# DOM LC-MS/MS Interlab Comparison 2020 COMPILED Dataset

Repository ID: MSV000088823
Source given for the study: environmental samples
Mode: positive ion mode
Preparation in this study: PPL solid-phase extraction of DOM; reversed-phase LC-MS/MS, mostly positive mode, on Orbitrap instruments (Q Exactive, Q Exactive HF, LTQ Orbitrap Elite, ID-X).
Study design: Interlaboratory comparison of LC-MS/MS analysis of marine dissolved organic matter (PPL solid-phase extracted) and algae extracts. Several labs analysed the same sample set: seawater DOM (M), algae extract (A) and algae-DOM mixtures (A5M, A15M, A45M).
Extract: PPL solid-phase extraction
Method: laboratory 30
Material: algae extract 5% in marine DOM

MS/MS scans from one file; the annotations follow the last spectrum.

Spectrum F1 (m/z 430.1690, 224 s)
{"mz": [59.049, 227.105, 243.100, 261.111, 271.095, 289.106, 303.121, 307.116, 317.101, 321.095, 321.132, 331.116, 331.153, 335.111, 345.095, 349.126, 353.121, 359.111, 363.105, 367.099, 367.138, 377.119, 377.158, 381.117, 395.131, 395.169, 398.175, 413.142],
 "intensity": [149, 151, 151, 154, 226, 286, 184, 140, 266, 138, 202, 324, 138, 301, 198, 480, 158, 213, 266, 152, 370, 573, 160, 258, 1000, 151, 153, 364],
 "assignment": ["C3H7O+", "C15H15O2+", "", "C15H17O4+", "C16H15O4+", "C16H17O5+", "C17H19O5+", "C16H19O6+", "C17H17O6+", "C16H17O7+", "C17H21O6+", "C18H19O6+", "", "C17H19O7+", "C18H17O7+", "C18H21O7+", "C17H21O8+", "C19H19O7+", "C18H19O8+", "C17H19O9+", "C18H23O8+", "", "", "", "C19H23O9+", "", "", "C19H25O10+"]}
Spectrum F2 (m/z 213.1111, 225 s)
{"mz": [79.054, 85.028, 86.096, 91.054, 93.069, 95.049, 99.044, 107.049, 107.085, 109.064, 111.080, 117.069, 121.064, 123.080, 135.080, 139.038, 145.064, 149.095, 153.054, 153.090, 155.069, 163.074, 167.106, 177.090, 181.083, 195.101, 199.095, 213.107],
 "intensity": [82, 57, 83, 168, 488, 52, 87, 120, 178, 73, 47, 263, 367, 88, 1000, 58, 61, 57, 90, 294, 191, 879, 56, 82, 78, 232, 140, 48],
 "assignment": ["C6H7+", "C4H5O2+", "", "C7H7+", "C7H9+", "C6H7O+", "C5H7O2+", "C7H7O+", "C8H11+", "C7H9O+", "C7H11O+", "C9H9+", "C8H9O+", "C8H11O+", "C9H11O+", "C7H7O3+", "C10H9O+", "C10H13O+", "C8H9O3+", "C9H13O2+", "C8H11O3+", "C10H11O2+", "C10H15O2+", "C11H13O2+", "", "C11H15O3+", "C10H15O4+", ""]}
Spectrum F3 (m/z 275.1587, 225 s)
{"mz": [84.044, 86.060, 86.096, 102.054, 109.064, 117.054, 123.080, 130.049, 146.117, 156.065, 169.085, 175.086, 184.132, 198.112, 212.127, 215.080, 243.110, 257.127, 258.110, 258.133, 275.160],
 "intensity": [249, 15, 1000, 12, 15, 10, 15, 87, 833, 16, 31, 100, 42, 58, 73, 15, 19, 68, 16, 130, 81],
 "assignment": ["C4H6NO+", "C4H8NO+", "C5H12N+", "C4H8NO2+", "", "", "", "C5H8NO3+", "C7H16NO2+", "C7H10NO3+", "C9H13O3+", "", "C10H18NO2+", "C10H16NO3+", "C11H18NO3+", "", "", "", "", "C12H20NO5+", "C12H23N2O5+ (precursor)"]}
Spectrum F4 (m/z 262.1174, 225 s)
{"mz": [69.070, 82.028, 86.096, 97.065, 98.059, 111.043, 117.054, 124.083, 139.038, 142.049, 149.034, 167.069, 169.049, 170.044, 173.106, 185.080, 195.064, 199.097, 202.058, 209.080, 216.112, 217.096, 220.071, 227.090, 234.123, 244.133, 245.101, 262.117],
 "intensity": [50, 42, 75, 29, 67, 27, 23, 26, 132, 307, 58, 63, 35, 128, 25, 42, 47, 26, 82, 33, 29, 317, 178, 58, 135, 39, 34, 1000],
 "assignment": ["C5H9+", "C4H4NO+", "C5H12N+", "C6H9O+", "C5H8NO+", "C6H7O2+", "C5H9O3+", "", "C7H7O3+", "C6H8NO3+", "C7H5N2O2+", "C9H11O3+", "", "", "C11H13N2+", "", "", "", "", "", "C12H14N3O+", "C12H13N2O2+", "C10H10N3O3+", "", "", "", "", "C13H16N3O3+ (precursor)"]}
Spectrum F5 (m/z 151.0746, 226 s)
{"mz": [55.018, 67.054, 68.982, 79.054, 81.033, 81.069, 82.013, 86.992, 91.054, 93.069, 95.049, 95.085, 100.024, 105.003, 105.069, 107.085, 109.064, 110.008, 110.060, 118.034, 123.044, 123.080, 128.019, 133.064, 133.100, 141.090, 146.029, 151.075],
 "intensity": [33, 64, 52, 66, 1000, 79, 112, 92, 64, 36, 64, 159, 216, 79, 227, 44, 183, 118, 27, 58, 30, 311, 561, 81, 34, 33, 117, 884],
 "assignment": ["", "C5H7+", "", "C6H7+", "C5H5O+", "C6H9+", "", "", "C7H7+", "", "C6H7O+", "C7H11+", "", "", "C8H9+", "C8H11+", "C7H9O+", "", "", "", "", "C8H11O+", "", "C9H9O+", "", "", "", "C9H11O2+ (precursor)"]}
Spectrum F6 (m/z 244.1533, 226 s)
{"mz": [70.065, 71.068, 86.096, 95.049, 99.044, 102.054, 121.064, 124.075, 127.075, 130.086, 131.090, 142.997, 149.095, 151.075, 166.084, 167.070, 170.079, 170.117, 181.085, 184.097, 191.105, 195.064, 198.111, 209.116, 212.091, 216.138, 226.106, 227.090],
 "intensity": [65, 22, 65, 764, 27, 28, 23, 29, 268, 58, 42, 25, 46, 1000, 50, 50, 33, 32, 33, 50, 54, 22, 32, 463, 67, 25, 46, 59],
 "assignment": ["", "", "", "C6H7O+", "", "", "", "", "C7H11O2+", "", "", "", "C10H13O+", "C9H11O2+", "C9H12NO2+", "C9H11O3+", "", "", "", "C9H14NO3+", "C12H15O2+", "", "", "C12H17O3+", "", "", "", ""]}
Spectrum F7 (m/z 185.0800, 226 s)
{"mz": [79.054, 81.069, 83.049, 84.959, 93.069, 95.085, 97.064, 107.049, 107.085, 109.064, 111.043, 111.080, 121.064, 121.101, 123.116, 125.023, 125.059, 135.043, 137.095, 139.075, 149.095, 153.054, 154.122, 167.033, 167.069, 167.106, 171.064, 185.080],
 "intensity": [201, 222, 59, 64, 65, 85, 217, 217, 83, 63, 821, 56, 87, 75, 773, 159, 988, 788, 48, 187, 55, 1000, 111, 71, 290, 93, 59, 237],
 "assignment": ["C6H7+", "C6H9+", "C5H7O+", "", "C7H9+", "C7H11+", "C6H9O+", "C7H7O+", "C8H11+", "C7H9O+", "C6H7O2+", "C7H11O+", "C8H9O+", "", "", "C6H5O3+", "C7H9O2+", "C8H7O2+", "", "C8H11O2+", "", "C8H9O3+", "", "", "C9H11O3+", "", "C8H11O4+", "C9H13O4+ (precursor)"]}
Spectrum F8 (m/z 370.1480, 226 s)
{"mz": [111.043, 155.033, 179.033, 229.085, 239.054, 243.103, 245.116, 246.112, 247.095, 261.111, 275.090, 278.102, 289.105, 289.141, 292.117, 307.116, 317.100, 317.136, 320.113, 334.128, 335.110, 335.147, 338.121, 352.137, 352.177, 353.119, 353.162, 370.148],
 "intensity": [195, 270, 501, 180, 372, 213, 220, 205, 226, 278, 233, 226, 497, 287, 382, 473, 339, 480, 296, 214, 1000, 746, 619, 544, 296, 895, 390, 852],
 "assignment": ["C6H7O2+", "C7H7O4+", "C9H7O4+", "C14H13O3+", "C11H11O6+", "", "C15H17O3+", "", "C14H15O4+", "C15H17O4+", "C15H15O5+", "", "C16H17O5+", "", "C15H18NO5+", "C16H19O6+", "C17H17O6+", "", "", "", "C17H19O7+", "", "", "C17H22NO7+", "", "", "", "C17H24NO8+ (precursor)"]}
Spectrum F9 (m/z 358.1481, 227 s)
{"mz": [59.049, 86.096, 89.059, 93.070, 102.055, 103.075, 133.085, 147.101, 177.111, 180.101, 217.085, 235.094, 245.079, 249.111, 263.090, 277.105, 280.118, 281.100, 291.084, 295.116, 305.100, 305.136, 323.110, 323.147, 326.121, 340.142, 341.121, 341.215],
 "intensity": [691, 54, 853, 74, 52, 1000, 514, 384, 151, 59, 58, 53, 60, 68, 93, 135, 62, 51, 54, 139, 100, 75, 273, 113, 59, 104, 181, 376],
 "assignment": ["C3H7O+", "", "C4H9O2+", "C7H9+", "", "C5H11O2+", "C6H13O3+", "C7H15O3+", "C8H17O4+", "C10H14NO2+", "C13H13O3+", "", "C14H13O4+", "C14H17O4+", "C14H15O5+", "C15H17O5+", "", "C14H17O6+", "C15H15O6+", "C15H19O6+", "C16H17O6+", "", "C16H19O7+", "", "C15H20NO7+", "", "C16H21O8+", ""]}
Spectrum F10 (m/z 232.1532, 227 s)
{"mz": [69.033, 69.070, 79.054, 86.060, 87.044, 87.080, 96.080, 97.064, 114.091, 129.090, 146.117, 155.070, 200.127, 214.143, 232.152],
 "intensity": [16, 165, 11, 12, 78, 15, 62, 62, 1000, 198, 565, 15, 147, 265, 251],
 "assignment": ["", "C5H9+", "", "", "C4H7O2+", "", "C6H10N+", "C6H9O+", "C6H12NO+", "C7H13O2+", "C7H16NO2+", "", "C10H18NO3+", "C11H20NO3+", "C11H22NO4+ (precursor)"]}
Spectrum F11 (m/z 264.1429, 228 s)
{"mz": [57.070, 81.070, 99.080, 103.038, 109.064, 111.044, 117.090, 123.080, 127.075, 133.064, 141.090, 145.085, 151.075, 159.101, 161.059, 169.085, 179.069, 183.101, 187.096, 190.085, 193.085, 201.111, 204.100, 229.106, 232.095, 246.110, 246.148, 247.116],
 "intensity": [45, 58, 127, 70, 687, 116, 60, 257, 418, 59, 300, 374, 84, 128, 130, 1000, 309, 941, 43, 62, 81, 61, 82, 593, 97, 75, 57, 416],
 "assignment": ["C4H9+", "C6H9+", "C6H11O+", "C4H7O3+", "C7H9O+", "C6H7O2+", "C6H13O2+", "C8H11O+", "C7H11O2+", "C9H9O+", "C8H13O2+", "C7H13O3+", "C9H11O2+", "C8H15O3+", "C10H9O2+", "C9H13O3+", "C10H11O3+", "C10H15O3+", "C9H15O4+", "", "C11H13O3+", "C10H17O4+", "", "C11H17O5+", "", "", "", "C11H19O6+"]}
Spectrum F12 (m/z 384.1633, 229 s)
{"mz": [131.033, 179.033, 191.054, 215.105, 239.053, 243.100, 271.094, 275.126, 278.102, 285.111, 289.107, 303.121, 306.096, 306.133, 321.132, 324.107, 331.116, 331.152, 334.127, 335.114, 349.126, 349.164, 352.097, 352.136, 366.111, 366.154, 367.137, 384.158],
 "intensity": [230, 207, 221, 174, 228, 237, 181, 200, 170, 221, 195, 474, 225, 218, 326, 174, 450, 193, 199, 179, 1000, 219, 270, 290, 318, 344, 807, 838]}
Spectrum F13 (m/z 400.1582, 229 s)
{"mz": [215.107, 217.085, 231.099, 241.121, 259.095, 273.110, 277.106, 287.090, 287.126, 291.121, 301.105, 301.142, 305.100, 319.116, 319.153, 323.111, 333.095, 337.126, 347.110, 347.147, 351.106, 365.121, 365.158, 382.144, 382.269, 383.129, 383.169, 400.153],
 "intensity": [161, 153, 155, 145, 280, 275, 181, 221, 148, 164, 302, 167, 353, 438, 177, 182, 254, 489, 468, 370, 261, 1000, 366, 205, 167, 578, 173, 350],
 "assignment": ["", "C13H13O3+", "", "C16H17O2+", "C15H15O4+", "C16H17O4+", "C15H17O5+", "C16H15O5+", "C17H19O4+", "C16H19O5+", "C17H17O5+", "", "C16H17O6+", "C17H19O6+", "", "C16H19O7+", "C17H17O7+", "C17H21O7+", "C18H19O7+", "", "C17H19O8+", "C18H21O8+", "", "", "", "", "", ""]}
Spectrum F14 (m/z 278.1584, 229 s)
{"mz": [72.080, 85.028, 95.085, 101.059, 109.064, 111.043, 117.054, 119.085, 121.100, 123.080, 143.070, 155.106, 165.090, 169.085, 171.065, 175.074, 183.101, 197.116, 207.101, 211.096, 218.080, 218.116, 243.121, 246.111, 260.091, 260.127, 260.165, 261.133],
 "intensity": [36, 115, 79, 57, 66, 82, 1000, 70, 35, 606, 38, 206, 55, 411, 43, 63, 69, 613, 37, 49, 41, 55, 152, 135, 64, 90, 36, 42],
 "assignment": ["", "C4H5O2+", "C7H11+", "C5H9O2+", "C7H9O+", "C6H7O2+", "C5H9O3+", "C9H11+", "", "C8H11O+", "", "C9H15O2+", "C10H13O2+", "C9H13O3+", "", "C11H11O2+", "C10H15O3+", "C11H17O3+", "", "C11H15O4+", "", "", "C12H19O5+", "", "", "", "", ""]}
Spectrum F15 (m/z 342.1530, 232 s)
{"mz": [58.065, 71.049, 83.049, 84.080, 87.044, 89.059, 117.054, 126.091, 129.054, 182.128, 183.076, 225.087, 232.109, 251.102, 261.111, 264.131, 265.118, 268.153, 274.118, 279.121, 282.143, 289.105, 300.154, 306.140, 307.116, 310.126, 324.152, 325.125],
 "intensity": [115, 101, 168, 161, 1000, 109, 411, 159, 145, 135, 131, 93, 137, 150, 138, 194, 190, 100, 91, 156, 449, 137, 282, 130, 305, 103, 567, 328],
 "assignment": ["", "C4H7O+", "C5H7O+", "", "C4H7O2+", "C4H9O2+", "C5H9O3+", "", "C6H9O3+", "", "", "", "C14H16O3+•", "", "C15H17O4+", "", "", "C14H22NO4+", "", "C15H19O5+", "", "C16H17O5+", "", "", "C16H19O6+", "C15H20NO6+", "", ""]}
Spectrum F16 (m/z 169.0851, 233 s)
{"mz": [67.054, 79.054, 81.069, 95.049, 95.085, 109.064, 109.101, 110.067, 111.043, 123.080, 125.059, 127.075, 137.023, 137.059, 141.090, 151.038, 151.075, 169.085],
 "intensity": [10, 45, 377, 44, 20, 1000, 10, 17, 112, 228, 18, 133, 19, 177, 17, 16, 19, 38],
 "assignment": ["", "C6H7+", "C6H9+", "C6H7O+", "", "C7H9O+", "", "", "C6H7O2+", "C8H11O+", "", "C7H11O2+", "", "C8H9O2+", "", "", "", "C9H13O3+ (precursor)"]}
Spectrum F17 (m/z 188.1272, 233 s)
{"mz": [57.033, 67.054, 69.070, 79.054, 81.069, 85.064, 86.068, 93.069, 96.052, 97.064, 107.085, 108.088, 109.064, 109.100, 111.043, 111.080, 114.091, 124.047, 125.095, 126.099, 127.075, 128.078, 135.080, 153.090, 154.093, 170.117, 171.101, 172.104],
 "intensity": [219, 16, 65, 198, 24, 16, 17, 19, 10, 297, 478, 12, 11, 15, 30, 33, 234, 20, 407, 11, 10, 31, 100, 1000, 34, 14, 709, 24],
 "assignment": ["C3H5O+", "", "C5H9+", "C6H7+", "", "", "", "", "", "C6H9O+", "C8H11+", "", "", "", "", "", "", "", "C8H13O+", "", "", "", "C9H11O+", "C9H13O2+", "", "", "C9H15O3+", ""]}
Spectrum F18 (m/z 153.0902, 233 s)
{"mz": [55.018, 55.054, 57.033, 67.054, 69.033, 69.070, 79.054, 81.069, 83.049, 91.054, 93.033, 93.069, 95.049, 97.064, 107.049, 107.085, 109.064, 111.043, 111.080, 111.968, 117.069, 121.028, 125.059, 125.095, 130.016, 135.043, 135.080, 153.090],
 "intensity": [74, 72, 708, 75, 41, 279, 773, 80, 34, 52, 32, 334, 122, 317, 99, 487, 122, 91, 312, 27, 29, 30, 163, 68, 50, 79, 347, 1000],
 "assignment": ["C3H3O+", "C4H7+", "C3H5O+", "C5H7+", "C4H5O+", "C5H9+", "C6H7+", "C6H9+", "C5H7O+", "C7H7+", "C6H5O+", "C7H9+", "C6H7O+", "C6H9O+", "C7H7O+", "C8H11+", "C7H9O+", "C6H7O2+", "C7H11O+", "", "", "", "C7H9O2+", "C8H13O+", "", "", "C9H11O+", "C9H13O2+ (precursor)"]}
Spectrum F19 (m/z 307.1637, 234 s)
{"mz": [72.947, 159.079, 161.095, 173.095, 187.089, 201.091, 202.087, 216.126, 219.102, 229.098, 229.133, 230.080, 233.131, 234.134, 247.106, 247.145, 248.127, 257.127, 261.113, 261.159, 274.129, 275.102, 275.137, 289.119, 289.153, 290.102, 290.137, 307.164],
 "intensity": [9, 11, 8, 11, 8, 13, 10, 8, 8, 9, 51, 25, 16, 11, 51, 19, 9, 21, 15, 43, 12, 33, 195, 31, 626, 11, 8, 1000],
 "assignment": ["", "", "", "", "", "", "", "", "", "", "C14H17N2O+", "", "", "", "C13H15N2O3+", "", "", "", "", "C15H21N2O2+", "", "", "C15H19N2O3+", "", "C16H21N2O3+", "", "", "C16H23N2O4+ (precursor)"]}
Spectrum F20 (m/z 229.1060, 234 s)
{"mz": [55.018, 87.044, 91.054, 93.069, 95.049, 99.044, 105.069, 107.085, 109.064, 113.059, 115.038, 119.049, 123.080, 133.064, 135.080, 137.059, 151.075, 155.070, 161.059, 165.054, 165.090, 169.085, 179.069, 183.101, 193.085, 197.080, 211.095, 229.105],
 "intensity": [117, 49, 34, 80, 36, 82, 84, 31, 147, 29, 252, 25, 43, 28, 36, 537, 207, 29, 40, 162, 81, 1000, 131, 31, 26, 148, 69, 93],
 "assignment": ["C3H3O+", "C4H7O2+", "", "C7H9+", "", "C5H7O2+", "C8H9+", "", "C7H9O+", "", "C5H7O3+", "", "C8H11O+", "", "", "C8H9O2+", "C9H11O2+", "", "", "C9H9O3+", "C10H13O2+", "C9H13O3+", "C10H11O3+", "", "", "C10H13O4+", "C11H15O4+", "C11H17O5+ (precursor)"]}
Spectrum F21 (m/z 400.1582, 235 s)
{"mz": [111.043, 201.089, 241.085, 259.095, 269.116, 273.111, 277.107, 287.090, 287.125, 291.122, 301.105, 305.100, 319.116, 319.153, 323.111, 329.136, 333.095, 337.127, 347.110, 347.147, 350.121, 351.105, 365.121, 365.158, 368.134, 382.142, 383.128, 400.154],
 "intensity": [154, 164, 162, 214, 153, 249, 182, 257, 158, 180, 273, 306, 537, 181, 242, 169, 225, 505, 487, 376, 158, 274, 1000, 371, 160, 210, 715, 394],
 "assignment": ["C6H7O2+", "C13H13O2+", "C15H13O3+", "C15H15O4+", "C17H17O3+", "C16H17O4+", "", "C16H15O5+", "C17H19O4+", "C16H19O5+", "C17H17O5+", "C16H17O6+", "C17H19O6+", "", "C16H19O7+", "", "C17H17O7+", "C17H21O7+", "C18H19O7+", "", "C17H20NO7+", "C17H19O8+", "C18H21O8+", "", "", "", "", "C18H26NO9+ (precursor)"]}
Spectrum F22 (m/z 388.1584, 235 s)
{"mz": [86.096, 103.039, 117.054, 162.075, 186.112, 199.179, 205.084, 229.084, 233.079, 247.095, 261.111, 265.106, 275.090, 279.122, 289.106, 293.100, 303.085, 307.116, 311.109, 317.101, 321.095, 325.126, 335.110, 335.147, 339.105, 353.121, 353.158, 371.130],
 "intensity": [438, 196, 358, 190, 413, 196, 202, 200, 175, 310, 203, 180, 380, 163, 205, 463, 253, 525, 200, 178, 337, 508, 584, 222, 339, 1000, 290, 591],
 "assignment": ["", "C4H7O3+", "C5H9O3+", "C6H12NO4+", "C9H16NO3+", "", "C12H13O3+", "C14H13O3+", "", "C14H15O4+", "C15H17O4+", "C14H17O5+", "C15H15O5+", "C15H19O5+", "C16H17O5+", "C15H17O6+", "C16H15O6+", "C16H19O6+", "", "C17H17O6+", "C16H17O7+", "C16H21O7+", "C17H19O7+", "", "C16H19O8+", "C17H21O8+", "", ""]}

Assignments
F1 (430.1690): Likely formula C19H24O10 ([M+NH4]+, ion C19H28NO10+). Estimated probability 0.95.
F2 (213.1111): Ion formula C11H17O4+; adduct and structure open. Estimated probability 1.00.
F3 (275.1587): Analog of gamma-Glutamylleucine (CC(C)CC(N=C(O)CCC(N)C(=O)O)C(=O)O); mass difference +14.0157, +CH2. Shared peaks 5, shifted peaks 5. Likely C12H22N2O5, observed as [M+H]+. Suggests one more CH2 (methylated form or homolog).
F4 (262.1174): Imazapyr, CC(C)C1(C)NC(c2ncccc2C(=O)O)=NC1=O or a close isomer (C13H15N3O3, [M+H]+).
Ranked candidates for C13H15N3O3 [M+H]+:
- Imazapyr, CC(C)C1(C)NC(c2ncccc2C(=O)O)=NC1=O: 0.13
- none of these: 0.87
F5 (151.0746): Ion formula C9H11O2+; adduct and structure open.
F6 (244.1533): Likely formula C12H18O4 ([M+NH4]+, ion C12H22NO4+).
F7 (185.0800): Ion formula C9H13O4+; adduct and structure open.
F8 (370.1480): Ion formula C17H24NO8+; adduct and structure open.
F9 (358.1481): Likely formula C16H20O8 ([M+NH4]+, ion C16H24NO8+).
F10 (232.1532): Ion formula C11H22NO4+; adduct and structure open. Class: Fatty Acyls. Estimated probability 1.00.
F11 (264.1429): Ion formula C11H22NO6+; adduct and structure open.
F12 (384.1633): No annotation.
F13 (400.1582): Likely formula C18H22O9 ([M+NH4]+, ion C18H26NO9+). Estimated probability 0.97.
F14 (278.1584): Likely formula C12H20O6 ([M+NH4]+, ion C12H24NO6+). Estimated probability 0.96.
F15 (342.1530): Likely formula C16H20O7 ([M+NH4]+, ion C16H24NO7+).
F16 (169.0851): Ion formula C9H13O3+; adduct and structure open. Estimated probability 1.00.
F17 (188.1272): Ion formula C9H18NO3+; adduct and structure open. Estimated probability 1.00.
F18 (153.0902): Ion formula C9H13O2+; adduct and structure open.
F19 (307.1637): Likely formula C16H22N2O4 ([M+H]+, ion C16H23N2O4+). Estimated probability 0.87.
F20 (229.1060): Likely formula C11H16O5 ([M+H]+, ion C11H17O5+).
F21 (400.1582): Likely formula C18H22O9 ([M+NH4]+, ion C18H26NO9+).
F22 (388.1584): Ion formula C17H26NO9+; adduct and structure open. Class: Prenol lipids. Estimated probability 1.00.
